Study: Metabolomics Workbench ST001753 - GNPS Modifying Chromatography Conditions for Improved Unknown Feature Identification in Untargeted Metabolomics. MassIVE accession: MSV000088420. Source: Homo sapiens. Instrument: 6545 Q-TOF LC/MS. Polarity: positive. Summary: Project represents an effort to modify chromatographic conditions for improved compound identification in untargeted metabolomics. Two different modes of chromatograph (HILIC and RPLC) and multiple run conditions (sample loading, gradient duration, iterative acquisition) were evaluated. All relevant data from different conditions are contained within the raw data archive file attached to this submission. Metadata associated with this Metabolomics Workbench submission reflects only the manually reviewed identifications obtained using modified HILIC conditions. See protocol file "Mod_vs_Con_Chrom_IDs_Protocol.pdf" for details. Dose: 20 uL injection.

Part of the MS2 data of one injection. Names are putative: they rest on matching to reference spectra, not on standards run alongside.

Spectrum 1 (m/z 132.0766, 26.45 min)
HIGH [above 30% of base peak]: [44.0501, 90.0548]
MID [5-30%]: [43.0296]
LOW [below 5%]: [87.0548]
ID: Putatively Creatine (C4H9N3O2, [M+H]+): CN(CC(=O)O)C(=N)N.
Assigned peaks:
  44.0501 = C2H6N+ (loss of C2H4N2O2)
  87.0548 = C3H7N2O+ (loss of CH3NO)
  90.0548 = C3H8NO2+ (loss of CH2N2)

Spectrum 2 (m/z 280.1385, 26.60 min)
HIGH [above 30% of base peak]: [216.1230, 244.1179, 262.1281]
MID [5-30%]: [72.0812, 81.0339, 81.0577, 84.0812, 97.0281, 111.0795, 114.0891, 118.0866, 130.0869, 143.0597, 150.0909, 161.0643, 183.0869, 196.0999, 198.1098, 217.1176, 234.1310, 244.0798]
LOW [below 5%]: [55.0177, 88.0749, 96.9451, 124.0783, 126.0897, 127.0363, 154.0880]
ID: Level 3: related to the [M+H]+ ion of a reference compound, CC(C)(C)C(N)C(=O)OCC(=O)C(O)C(O)C(O)CO, with -CH2 (-14.0157 Da). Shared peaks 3, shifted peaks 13. Formula C11H21NO7, [M+H]+. The formula is firmer than the structure.
Assigned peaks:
  72.0812 = C4H10N+
  84.0812 = C5H10N+ (loss of C6H12O7)
  97.0281 = C5H5O2+ (loss of C6H17NO5)
  118.0866 = C5H12NO2+ (loss of C6H10O5)
  130.0869 = C6H12NO2+ (loss of C5H10O5)
  150.0909 = C9H12NO+ (loss of C2H10O6)
  216.1230 = C10H18NO4+ (loss of CH2O2 + H2O)
  244.1179 = C11H18NO5+ (loss of 2 H2O)
  262.1281 = C11H20NO6+ (loss of H2O)

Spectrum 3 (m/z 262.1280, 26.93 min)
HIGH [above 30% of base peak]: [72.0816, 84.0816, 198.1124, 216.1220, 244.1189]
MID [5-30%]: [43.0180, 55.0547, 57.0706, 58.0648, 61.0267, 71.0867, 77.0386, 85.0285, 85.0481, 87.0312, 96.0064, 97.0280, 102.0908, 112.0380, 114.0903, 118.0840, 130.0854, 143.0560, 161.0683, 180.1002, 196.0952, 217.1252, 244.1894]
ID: Ion formula C11H20NO6+; adduct and structure open. Class: Carboxylic acids and derivatives.
Structure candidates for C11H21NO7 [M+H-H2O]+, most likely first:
  0.15 N-(1-Deoxy-1-fructosyl)valine, CC(C)C(NCC1(O)OC(CO)C(O)C1O)C(=O)O
  0.10 CC(C)C(NCC(=O)C(O)C(O)C(O)CO)C(=O)O
  0.04 N-(1-deoxy-fructopyranos-1-yl)-valine betaine, CC(C)C(NCC1(O)OCC(O)C(O)C1O)C(=O)O
  0.71 other
Assigned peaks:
  43.0180 = C2H3O+
  55.0547 = C4H7+
  57.0706 = C4H9+
  58.0648 = C3H8N+
  71.0867 = C5H11+ (loss of C6H9NO6)
  72.0816 = C4H10N+ (loss of C7H10O6)
  77.0386 = C6H5+ (loss of C5H15NO6)
  84.0816 = C5H10N+ (loss of C6H10O6)
  85.0285 = C4H5O2+ (loss of C7H15NO4)
  97.0280 = C5H5O2+ (loss of C6H15NO4)
  102.0908 = C5H12NO+ (loss of C6H8O5)
  114.0903 = C6H12NO+ (loss of C5H8O5)
  130.0854 = C6H12NO2+ (loss of C5H8O4)
  198.1124 = C10H16NO3+ (loss of CH2O2 + H2O)
  216.1220 = C10H18NO4+ (loss of CH2O2)
  244.1189 = C11H18NO5+ (loss of H2O)

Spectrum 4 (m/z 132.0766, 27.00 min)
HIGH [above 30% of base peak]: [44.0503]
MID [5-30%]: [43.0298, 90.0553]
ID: [M+H]+ of C4H9N3O2: Creatine, CN(CC(=O)O)C(=N)N.
Structure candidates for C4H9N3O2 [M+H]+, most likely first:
  0.91 Creatine, CN(CC(=O)O)C(=N)N
  0.09 other
Assigned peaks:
  44.0503 = C2H6N+ (loss of C2H4N2O2)
  90.0553 = C3H8NO2+ (loss of CH2N2)

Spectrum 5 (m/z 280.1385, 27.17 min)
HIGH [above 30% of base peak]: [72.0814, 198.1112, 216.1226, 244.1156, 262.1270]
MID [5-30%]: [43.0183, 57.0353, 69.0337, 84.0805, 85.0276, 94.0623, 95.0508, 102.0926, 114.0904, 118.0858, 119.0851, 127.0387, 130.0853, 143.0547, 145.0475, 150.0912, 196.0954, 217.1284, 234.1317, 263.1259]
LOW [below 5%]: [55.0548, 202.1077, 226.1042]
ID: Likely formula C11H21NO7 ([M+H]+, ion C11H22NO7+).
Structure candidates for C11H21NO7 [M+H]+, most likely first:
  0.22 CC(C)C(NCC(=O)C(O)C(O)C(O)CO)C(=O)O
  0.20 N-(1-Deoxy-1-fructosyl)valine, CC(C)C(NCC1(O)OC(CO)C(O)C1O)C(=O)O
  0.19 N-(1-deoxy-fructopyranos-1-yl)-valine betaine, CC(C)C(NCC1(O)OCC(O)C(O)C1O)C(=O)O
  0.08 CC(C)C(NC(C=O)C(O)C(O)C(O)CO)C(=O)O
  0.31 other
Assigned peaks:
  43.0183 = C2H3O+
  55.0548 = C4H7+
  69.0337 = C4H5O+
  72.0814 = C4H10N+
  84.0805 = C5H10N+ (loss of C6H12O7)
  85.0276 = C4H5O2+ (loss of C7H17NO5)
  114.0904 = C6H12NO+ (loss of C5H10O6)
  118.0858 = C5H12NO2+ (loss of C6H10O5)
  119.0851 = C9H11+ (loss of C2H11NO7)
  127.0387 = C6H7O3+ (loss of C5H15NO4)
  130.0853 = C6H12NO2+ (loss of C5H10O5)
  150.0912 = C9H12NO+ (loss of C2H10O6)
  196.0954 = C10H14NO3+ (loss of CH8O4)
  198.1112 = C10H16NO3+ (loss of CH6O4)
  202.1077 = C9H16NO4+ (loss of C2H6O3)
  216.1226 = C10H18NO4+ (loss of CH2O2 + H2O)
  262.1270 = C11H20NO6+ (loss of H2O)

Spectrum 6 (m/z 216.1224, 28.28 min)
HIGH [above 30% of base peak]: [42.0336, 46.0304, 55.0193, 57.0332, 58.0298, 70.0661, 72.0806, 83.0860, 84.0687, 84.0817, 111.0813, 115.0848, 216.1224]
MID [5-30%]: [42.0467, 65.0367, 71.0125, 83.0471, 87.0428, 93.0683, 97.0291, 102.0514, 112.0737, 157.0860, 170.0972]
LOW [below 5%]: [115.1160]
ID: Likely formula C10H17NO4 ([M+H]+, ion C10H18NO4+).
Assigned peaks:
  42.0336 = C2H4N+ (loss of C8H14O4)
  57.0332 = C3H5O+ (loss of C7H13NO3)
  58.0298 = C2H4NO+ (loss of C8H14O3)
  70.0661 = C4H8N+ (loss of C6H10O4)
  71.0125 = C3H3O2+ (loss of C7H15NO2)
  72.0806 = C4H10N+ (loss of C6H8O4)
  83.0860 = C6H11+ (loss of C4H7NO4)
  84.0817 = C5H10N+ (loss of C5H8O4)
  97.0291 = C5H5O2+ (loss of C5H13NO2)
  111.0813 = C7H11O+ (loss of C3H7NO3)
  157.0860 = C8H13O3+ (loss of C2H5NO)
  216.1224 = precursor

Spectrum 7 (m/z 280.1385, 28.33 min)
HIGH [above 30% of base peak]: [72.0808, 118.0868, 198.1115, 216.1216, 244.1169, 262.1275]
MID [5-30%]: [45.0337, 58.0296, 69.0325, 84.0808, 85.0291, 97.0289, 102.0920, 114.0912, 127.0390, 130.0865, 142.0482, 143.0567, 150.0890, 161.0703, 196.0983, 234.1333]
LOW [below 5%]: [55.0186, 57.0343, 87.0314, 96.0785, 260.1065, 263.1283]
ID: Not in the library, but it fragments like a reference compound (CC(C)(C)C(N)C(=O)OCC(=O)C(O)C(O)C(O)CO) offset by -14.0157 = -CH2. 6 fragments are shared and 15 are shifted. So [M+H]+ of C11H21NO7. Most simply one CH2 fewer (demethylated form or lower homolog), position undetermined. Treat the relationship as a lead only.
Assigned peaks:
  72.0808 = C4H10N+
  84.0808 = C5H10N+ (loss of C6H12O7)
  85.0291 = C4H5O2+ (loss of C7H17NO5)
  97.0289 = C5H5O2+ (loss of C6H17NO5)
  102.0920 = C5H12NO+ (loss of C6H10O6)
  114.0912 = C6H12NO+ (loss of C5H10O6)
  118.0868 = C5H12NO2+ (loss of C6H10O5)
  130.0865 = C6H12NO2+ (loss of C5H10O5)
  198.1115 = C10H16NO3+ (loss of CH6O4)
  216.1216 = C10H18NO4+ (loss of CH2O2 + H2O)
  234.1333 = C10H20NO5+ (loss of CH2O2)
  244.1169 = C11H18NO5+ (loss of 2 H2O)
  262.1275 = C11H20NO6+ (loss of H2O)

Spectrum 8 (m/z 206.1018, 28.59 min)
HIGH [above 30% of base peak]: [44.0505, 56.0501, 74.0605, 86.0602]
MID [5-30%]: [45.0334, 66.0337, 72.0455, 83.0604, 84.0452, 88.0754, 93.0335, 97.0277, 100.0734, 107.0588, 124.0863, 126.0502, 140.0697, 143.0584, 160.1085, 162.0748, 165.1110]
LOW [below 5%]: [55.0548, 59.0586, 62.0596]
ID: Best ion formula, uncertain: C8H16NO5+.
Assigned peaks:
  44.0505 = C2H6N+ (loss of C6H10O5)
  45.0334 = C2H5O+ (loss of C6H11NO4)
  56.0501 = C3H6N+ (loss of C5H10O5)
  66.0337 = C4H4N+ (loss of C4H12O5)
  72.0455 = C3H6NO+ (loss of C5H10O4)
  74.0605 = C3H8NO+ (loss of C5H8O4)
  84.0452 = C4H6NO+ (loss of C4H10O4)
  86.0602 = C4H8NO+ (loss of C4H8O4)
  88.0754 = C4H10NO+ (loss of C4H6O4)
  93.0335 = C6H5O+ (loss of C2H11NO4)
  97.0277 = C5H5O2+ (loss of C3H11NO3)
  140.0697 = C7H10NO2+ (loss of CH6O3)
  162.0748 = C6H12NO4+ (loss of C2H4O)

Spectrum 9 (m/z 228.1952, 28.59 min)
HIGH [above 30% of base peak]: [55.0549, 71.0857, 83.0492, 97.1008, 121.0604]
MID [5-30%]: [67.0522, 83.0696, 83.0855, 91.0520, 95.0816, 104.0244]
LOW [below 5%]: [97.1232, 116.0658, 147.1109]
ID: Ion formula C13H26NO2+; adduct and structure open.
Assigned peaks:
  55.0549 = C4H7+ (loss of C9H19NO2)
  71.0857 = C5H11+ (loss of C8H15NO2)
  83.0492 = C5H7O+ (loss of C8H19NO)
  83.0855 = C6H11+ (loss of C7H15NO2)
  97.1008 = C7H13+ (loss of C6H13NO2)

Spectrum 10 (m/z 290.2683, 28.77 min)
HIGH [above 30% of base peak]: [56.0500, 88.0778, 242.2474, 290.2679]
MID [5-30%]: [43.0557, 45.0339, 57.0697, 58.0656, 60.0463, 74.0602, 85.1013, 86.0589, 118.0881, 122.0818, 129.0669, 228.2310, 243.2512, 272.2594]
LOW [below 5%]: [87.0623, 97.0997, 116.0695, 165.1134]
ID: Ion formula C16H36NO3+; adduct and structure open.
Structure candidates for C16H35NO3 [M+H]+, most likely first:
  0.52 N,N-bis(2-hydroxyethyl)dodecan-1-amine oxide, CCCCCCCCCCCC[N+]([O-])(CCO)CCO
  0.48 other
Assigned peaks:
  45.0339 = C2H5O+
  56.0500 = C3H6N+
  57.0697 = C4H9+
  58.0656 = C3H8N+
  74.0602 = C3H8NO+
  85.1013 = C6H13+
  86.0589 = C4H8NO+
  116.0695 = C5H10NO2+ (loss of C11H26O)
  122.0818 = C4H12NO3+ (loss of C12H24)
  228.2310 = C14H30NO+ (loss of C2H6O2)
  242.2474 = C15H32NO+ (loss of CH4O2)
  272.2594 = C16H34NO2+ (loss of H2O)
  290.2679 = precursor

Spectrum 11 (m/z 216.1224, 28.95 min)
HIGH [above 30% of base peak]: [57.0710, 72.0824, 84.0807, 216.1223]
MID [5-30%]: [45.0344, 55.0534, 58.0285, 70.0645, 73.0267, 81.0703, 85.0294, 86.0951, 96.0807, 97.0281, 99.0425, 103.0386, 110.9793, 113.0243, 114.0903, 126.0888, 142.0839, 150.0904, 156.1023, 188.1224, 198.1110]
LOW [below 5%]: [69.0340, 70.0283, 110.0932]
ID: Ion formula C10H18NO4+; adduct and structure open.
Assigned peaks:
  45.0344 = C2H5O+ (loss of C8H13NO3)
  55.0534 = C4H7+ (loss of C6H11NO4)
  57.0710 = C4H9+ (loss of C6H9NO4)
  58.0285 = C2H4NO+ (loss of C8H14O3)
  69.0340 = C4H5O+ (loss of C6H13NO3)
  70.0283 = C3H4NO+ (loss of C7H14O3)
  70.0645 = C4H8N+ (loss of C6H10O4)
  81.0703 = C6H9+ (loss of C4H9NO4)
  84.0807 = C5H10N+ (loss of C5H8O4)
  85.0294 = C4H5O2+ (loss of C6H13NO2)
  96.0807 = C6H10N+ (loss of C4H8O4)
  97.0281 = C5H5O2+ (loss of C5H13NO2)
  103.0386 = C4H7O3+ (loss of C6H11NO)
  113.0243 = C5H5O3+ (loss of C5H13NO)
  114.0903 = C6H12NO+ (loss of C4H6O3)
  150.0904 = C9H12NO+ (loss of CH6O3)
  156.1023 = C8H14NO2+ (loss of C2H4O2)
  198.1110 = C10H16NO3+ (loss of H2O)
  216.1223 = precursor

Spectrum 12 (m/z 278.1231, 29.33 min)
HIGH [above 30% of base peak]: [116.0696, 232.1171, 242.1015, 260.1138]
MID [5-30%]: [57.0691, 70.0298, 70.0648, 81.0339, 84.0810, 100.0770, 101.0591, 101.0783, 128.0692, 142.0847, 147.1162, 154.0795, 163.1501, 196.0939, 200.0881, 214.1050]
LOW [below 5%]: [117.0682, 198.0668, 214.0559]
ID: Likely formula C11H19NO7 ([M+H]+, ion C11H20NO7+).
Structure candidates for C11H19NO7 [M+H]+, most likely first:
  0.26 N-(1-Deoxy-1-fructosyl)proline, O=C(O)C1CCCN1CC1(O)OC(CO)C(O)C1O
  0.16 O=C(O)C1CCCN1CC1(O)OCC(O)C(O)C1O
  0.04 O=C(OCC1OC(O)C(O)C(O)C1O)C1CCCN1
  0.04 O=CC(O)C(O)C(O)C(O)CN1CCCC1C(=O)O (in silico)
  0.50 other
Assigned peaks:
  57.0691 = C4H9+
  70.0298 = C3H4NO+
  70.0648 = C4H8N+
  81.0339 = C5H5O+ (loss of C6H15NO6)
  84.0810 = C5H10N+ (loss of C6H10O7)
  101.0591 = C5H9O2+ (loss of C6H11NO5)
  116.0696 = C5H10NO2+ (loss of C6H10O5)
  232.1171 = C10H18NO5+ (loss of CH2O2)
  242.1015 = C11H16NO5+ (loss of 2 H2O)
  260.1138 = C11H18NO6+ (loss of H2O)

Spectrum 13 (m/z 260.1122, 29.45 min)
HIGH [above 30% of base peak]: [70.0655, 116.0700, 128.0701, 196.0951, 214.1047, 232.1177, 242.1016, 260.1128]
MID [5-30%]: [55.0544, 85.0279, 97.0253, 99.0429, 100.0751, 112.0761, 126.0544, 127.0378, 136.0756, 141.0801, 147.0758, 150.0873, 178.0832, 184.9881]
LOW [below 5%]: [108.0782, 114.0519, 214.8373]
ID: Ion formula C11H18NO6+; adduct and structure open.
Structure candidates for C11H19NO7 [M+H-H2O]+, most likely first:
  0.34 O=C(CN1CCCC1C(=O)O)C(O)C(O)C(O)CO
  0.08 N-(1-Deoxy-1-fructosyl)proline, O=C(O)C1CCCN1CC1(O)OC(CO)C(O)C1O
  0.58 other
Assigned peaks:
  55.0544 = C4H7+
  70.0655 = C4H8N+ (loss of C7H10O6)
  85.0279 = C4H5O2+ (loss of C7H13NO4)
  99.0429 = C5H7O2+ (loss of C6H11NO4)
  100.0751 = C5H10NO+ (loss of C6H8O5)
  112.0761 = C6H10NO+ (loss of C5H8O5)
  116.0700 = C5H10NO2+ (loss of C6H8O4)
  126.0544 = C6H8NO2+ (loss of C5H10O4)
  127.0378 = C6H7O3+ (loss of C5H11NO3)
  128.0701 = C6H10NO2+ (loss of C5H8O4)
  136.0756 = C8H10NO+ (loss of C3H8O5)
  232.1177 = C10H18NO5+ (loss of CO)
  242.1016 = C11H16NO5+ (loss of H2O)
  260.1128 = precursor

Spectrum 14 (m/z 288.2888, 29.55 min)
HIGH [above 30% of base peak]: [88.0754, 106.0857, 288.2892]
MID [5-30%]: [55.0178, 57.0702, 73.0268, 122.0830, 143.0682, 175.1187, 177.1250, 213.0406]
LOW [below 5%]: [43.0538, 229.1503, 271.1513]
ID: Ion formula C17H38NO2+; adduct and structure open.
Structure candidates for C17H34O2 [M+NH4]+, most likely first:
  0.22 Methyl hexadecanoate, CCCCCCCCCCCCCCCC(=O)OC
  0.10 FA 17:0, CCCCCCCCCCCCCCCCC(=O)O
  0.68 other
Assigned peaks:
  43.0538 = C3H7+
  55.0178 = C3H3O+
  57.0702 = C4H9+
  88.0754 = C4H10NO+
  106.0857 = C4H12NO2+ (loss of C13H26)
  288.2892 = precursor

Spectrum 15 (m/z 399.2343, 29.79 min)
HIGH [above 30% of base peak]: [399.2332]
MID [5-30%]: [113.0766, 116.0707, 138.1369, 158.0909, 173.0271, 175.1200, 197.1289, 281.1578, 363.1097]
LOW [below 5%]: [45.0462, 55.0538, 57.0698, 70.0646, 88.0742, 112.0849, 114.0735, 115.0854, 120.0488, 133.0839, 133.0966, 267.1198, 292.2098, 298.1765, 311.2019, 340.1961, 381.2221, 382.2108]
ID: Likely formula C17H30N6O5 ([M+H]+, ion C17H31N6O5+).
Structure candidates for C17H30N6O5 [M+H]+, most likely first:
  0.41 CC(C)CC(NC(=O)C1CCC(=O)N1)C(=O)NC(CCCN=C(N)N)C(=O)O
  0.11 Pyroglutamylisoleucylarginine, CCC(C)C(NC(=O)C1CCC(=O)N1)C(=O)NC(CCCN=C(N)N)C(=O)O
  0.48 other
Assigned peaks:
  55.0538 = C4H7+
  57.0698 = C4H9+
  70.0646 = C4H8N+
  116.0707 = C5H10NO2+
  133.0966 = C5H13N2O2+
  197.1289 = C10H17N2O2+
  267.1198 = C10H15N6O3+ (loss of C7H16O2)
  281.1578 = C8H21N6O5+ (loss of C9H10)
  298.1765 = C14H24N3O4+ (loss of C3H7N3O)
  311.2019 = C10H27N6O5+ (loss of C7H4)
  340.1961 = C15H26N5O4+ (loss of C2H5NO)
  381.2221 = C17H29N6O4+ (loss of H2O)
  382.2108 = C17H28N5O5+ (loss of NH3)
  399.2332 = precursor

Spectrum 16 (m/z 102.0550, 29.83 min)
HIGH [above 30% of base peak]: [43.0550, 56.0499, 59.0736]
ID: Likely formula C4H7NO2 ([M+H]+, ion C4H8NO2+).
Structure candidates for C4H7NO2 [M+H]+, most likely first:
  0.06 Homoserine lactone, NC1CCOC1=O
  0.04 2-aminobut-3-enoic acid, C=CC(N)C(=O)O
  0.90 other
Assigned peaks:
  43.0550 = C3H7+ (loss of CHNO2)
  56.0499 = C3H6N+ (loss of CH2O2)

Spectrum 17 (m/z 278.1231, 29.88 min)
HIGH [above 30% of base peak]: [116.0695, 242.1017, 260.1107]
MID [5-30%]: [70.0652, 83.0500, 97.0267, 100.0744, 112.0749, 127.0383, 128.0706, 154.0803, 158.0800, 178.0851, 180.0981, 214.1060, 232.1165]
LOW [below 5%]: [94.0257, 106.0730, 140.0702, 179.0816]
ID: Likely formula C11H19NO7 ([M+H]+, ion C11H20NO7+).
Structure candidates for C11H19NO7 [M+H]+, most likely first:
  0.27 N-(1-Deoxy-1-fructosyl)proline, O=C(O)C1CCCN1CC1(O)OC(CO)C(O)C1O
  0.16 O=C(O)C1CCCN1CC1(O)OCC(O)C(O)C1O
  0.04 O=C(OCC1OC(O)C(O)C(O)C1O)C1CCCN1
  0.04 O=CC(O)C(O)C(O)C(O)CN1CCCC1C(=O)O (in silico)
  0.49 other
Assigned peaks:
  70.0652 = C4H8N+
  83.0500 = C5H7O+ (loss of C6H13NO6)
  112.0749 = C6H10NO+ (loss of C5H10O6)
  116.0695 = C5H10NO2+ (loss of C6H10O5)
  127.0383 = C6H7O3+ (loss of C5H13NO4)
  128.0706 = C6H10NO2+ (loss of C5H10O5)
  158.0800 = C7H12NO3+ (loss of C4H8O4)
  178.0851 = C10H12NO2+ (loss of CH8O5)
  214.1060 = C10H16NO4+ (loss of CH2O2 + H2O)
  232.1165 = C10H18NO5+ (loss of CH2O2)
  242.1017 = C11H16NO5+ (loss of 2 H2O)

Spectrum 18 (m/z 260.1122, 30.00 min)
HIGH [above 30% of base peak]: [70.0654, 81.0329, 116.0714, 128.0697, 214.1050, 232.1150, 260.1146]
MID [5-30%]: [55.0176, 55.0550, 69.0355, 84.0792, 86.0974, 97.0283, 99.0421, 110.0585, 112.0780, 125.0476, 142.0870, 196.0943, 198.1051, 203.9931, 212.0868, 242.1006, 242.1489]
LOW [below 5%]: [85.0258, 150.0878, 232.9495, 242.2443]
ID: Ion formula C11H18NO6+; adduct and structure open. Class: Carboxylic acids and derivatives.
Structure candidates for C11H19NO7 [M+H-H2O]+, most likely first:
  0.34 O=C(CN1CCCC1C(=O)O)C(O)C(O)C(O)CO
  0.08 N-(1-Deoxy-1-fructosyl)proline, O=C(O)C1CCCN1CC1(O)OC(CO)C(O)C1O
  0.58 other
Assigned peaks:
  55.0176 = C3H3O+
  55.0550 = C4H7+
  70.0654 = C4H8N+ (loss of C7H10O6)
  81.0329 = C5H5O+ (loss of C6H13NO5)
  86.0974 = C5H12N+ (loss of C6H6O6)
  97.0283 = C5H5O2+ (loss of C6H13NO4)
  116.0714 = C5H10NO2+ (loss of C6H8O4)
  125.0476 = C6H7NO2+•
  128.0697 = C6H10NO2+ (loss of C5H8O4)
  142.0870 = C7H12NO2+ (loss of C4H6O4)
  242.1006 = C11H16NO5+ (loss of H2O)
  260.1146 = precursor

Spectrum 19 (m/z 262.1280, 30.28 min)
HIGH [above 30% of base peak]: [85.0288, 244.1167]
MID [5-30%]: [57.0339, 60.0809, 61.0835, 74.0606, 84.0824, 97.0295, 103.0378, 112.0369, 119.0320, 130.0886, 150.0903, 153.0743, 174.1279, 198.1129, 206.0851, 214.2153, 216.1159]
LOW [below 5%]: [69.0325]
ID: Lipid: CAR 4:1;O2 (C11H19NO6, [M+H]+).
Assigned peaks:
  57.0339 = C3H5O+
  60.0809 = C3H10N+
  74.0606 = C3H8NO+ (loss of C8H12O5)
  85.0288 = C4H5O2+ (loss of C7H15NO4)
  97.0295 = C5H5O2+ (loss of C6H15NO4)
  103.0378 = C4H7O3+ (loss of C7H13NO3)
  150.0903 = C9H12NO+ (loss of C2H8O5)
  198.1129 = C10H16NO3+ (loss of CH2O2 + H2O)
  244.1167 = C11H18NO5+ (loss of H2O)

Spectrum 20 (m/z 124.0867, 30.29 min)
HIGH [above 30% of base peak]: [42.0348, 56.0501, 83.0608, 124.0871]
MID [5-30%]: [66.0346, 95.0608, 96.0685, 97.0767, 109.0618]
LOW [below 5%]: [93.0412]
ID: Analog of 2,3,5-Trimethylpyrazine (Cc1cnc(C)c(C)n1); mass difference +0.9952, +N -CH. 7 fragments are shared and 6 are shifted. So [M+H]+ of C6H9N3. Treat the relationship as a lead only.
Assigned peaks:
  42.0348 = C2H4N+ (loss of C4H6N2)
  56.0501 = C3H6N+ (loss of C3H4N2)
  66.0346 = C4H4N+ (loss of C2H6N2)
  83.0608 = C4H7N2+ (loss of C2H3N)
  95.0608 = C5H7N2+ (loss of CH3N)
  97.0767 = C5H9N2+ (loss of HCN)
  124.0871 = precursor

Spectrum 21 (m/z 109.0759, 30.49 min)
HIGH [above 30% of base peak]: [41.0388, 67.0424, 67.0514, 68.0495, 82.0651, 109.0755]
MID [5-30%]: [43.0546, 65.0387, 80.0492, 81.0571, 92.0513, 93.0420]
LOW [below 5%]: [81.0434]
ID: Ion formula C6H9N2+; adduct and structure open.
Assigned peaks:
  41.0388 = C3H5+ (loss of C3H4N2)
  43.0546 = C3H7+ (loss of C3H2N2)
  65.0387 = C5H5+ (loss of CH4N2)
  68.0495 = C4H6N+ (loss of C2H3N)
  80.0492 = C5H6N+ (loss of CH3N)
  82.0651 = C5H8N+ (loss of HCN)
  109.0755 = precursor

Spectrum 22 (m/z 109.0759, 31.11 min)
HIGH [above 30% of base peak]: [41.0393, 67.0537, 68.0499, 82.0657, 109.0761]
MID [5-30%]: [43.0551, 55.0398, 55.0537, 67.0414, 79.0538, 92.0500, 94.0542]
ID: Ion formula C6H9N2+; adduct and structure open.
Assigned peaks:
  41.0393 = C3H5+ (loss of C3H4N2)
  43.0551 = C3H7+ (loss of C3H2N2)
  55.0537 = C4H7+ (loss of C2H2N2)
  67.0537 = C5H7+ (loss of CH2N2)
  68.0499 = C4H6N+ (loss of C2H3N)
  82.0657 = C5H8N+ (loss of HCN)
  92.0500 = C6H6N+ (loss of NH3)
  109.0761 = precursor
